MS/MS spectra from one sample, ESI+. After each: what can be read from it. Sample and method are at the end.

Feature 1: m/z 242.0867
- Big peaks (over 20%): 189.0391 [C7H9O6+ (loss of 2 H2O + NH3)],157.0128 [C6H5O5+ (loss of CH11NO3)],145.0492 [C6H9O4+ (loss of CH7NO4)],129.0180 [C5H5O4+ (loss of C2H11NO4)],127.0388 [C6H7O3+ (loss of CH9NO5)],115.0391 [C5H7O3+ (loss of C2H9NO5)],101.0239 [C4H5O3+ (loss of C3H11NO5)],97.0285 [C5H5O2+ (loss of C2H11NO6)],85.0289 [C4H5O2+ (loss of C3H11NO6)],58.0659,56.9656
- Mid-size peaks (5 to 20%): 163.0600 [C6H11O5+ (loss of CH5NO3)],161.0441 [C6H9O5+ (loss of CH7NO3)],143.0337 [C6H7O4+ (loss of CH9NO4)],98.9757,84.0813,69.0341 [C4H5O+ (loss of C3H11NO7)],57.0342 [C3H5O+ (loss of C4H11NO7)]
Annotation?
Ion formula C7H16NO8+; adduct and structure open. Estimated probability 1.00. Collision energy 27.5.

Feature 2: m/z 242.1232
- Big peaks (over 20%): 145.0494 [C6H9O4+ (loss of C2H11NO3)],127.0388 [C6H7O3+ (loss of C2H13NO4)],105.1107,104.1073,98.9757,97.0288 [C5H5O2+ (loss of C3H15NO5)],85.0289 [C4H5O2+ (loss of C4H15NO5)],84.0812,58.0659,56.9655
- Mid-size peaks (5 to 20%): 237.0284,219.0171,189.0393,163.0598 [C6H11O5+ (loss of C2H9NO2)],119.0184,116.9862,69.0344 [C4H5O+ (loss of C4H15NO6)],61.0291 [C2H5O2+ (loss of C6H15NO5)]
Identity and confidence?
Ion formula C8H20NO7+; adduct and structure open. Likely class: Organooxygen compounds. Estimated probability 0.99. Collision energy 27.5.

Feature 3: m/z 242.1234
- Big peaks (over 20%): 189.0392,157.0131,145.0494 [C6H9O4+ (loss of C2H11NO3)],129.0183 [C5H5O4+ (loss of C3H15NO3)],127.0389 [C6H7O3+ (loss of C2H13NO4)],115.0393 [C5H7O3+ (loss of C3H13NO4)],97.0288 [C5H5O2+ (loss of C3H15NO5)],85.0290 [C4H5O2+ (loss of C4H15NO5)],58.0660,56.9657
- Mid-size peaks (5 to 20%): 161.0450 [C6H9O5+ (loss of C2H11NO2)],143.0342 [C6H7O4+ (loss of C2H13NO3)],116.9859,101.0239 [C4H5O3+ (loss of C4H15NO4)],98.9755,84.0815,69.0342 [C4H5O+ (loss of C4H15NO6)],57.0344 [C3H5O+ (loss of C5H15NO6)]
Identity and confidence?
Ion formula C8H20NO7+; adduct and structure open. Likely class: Organooxygen compounds. Estimated probability 0.99. Collision energy 27.5.

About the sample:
Species named by the depositors: Aconitum carmichaelii
Acquired on: Q Exactive
Dataset: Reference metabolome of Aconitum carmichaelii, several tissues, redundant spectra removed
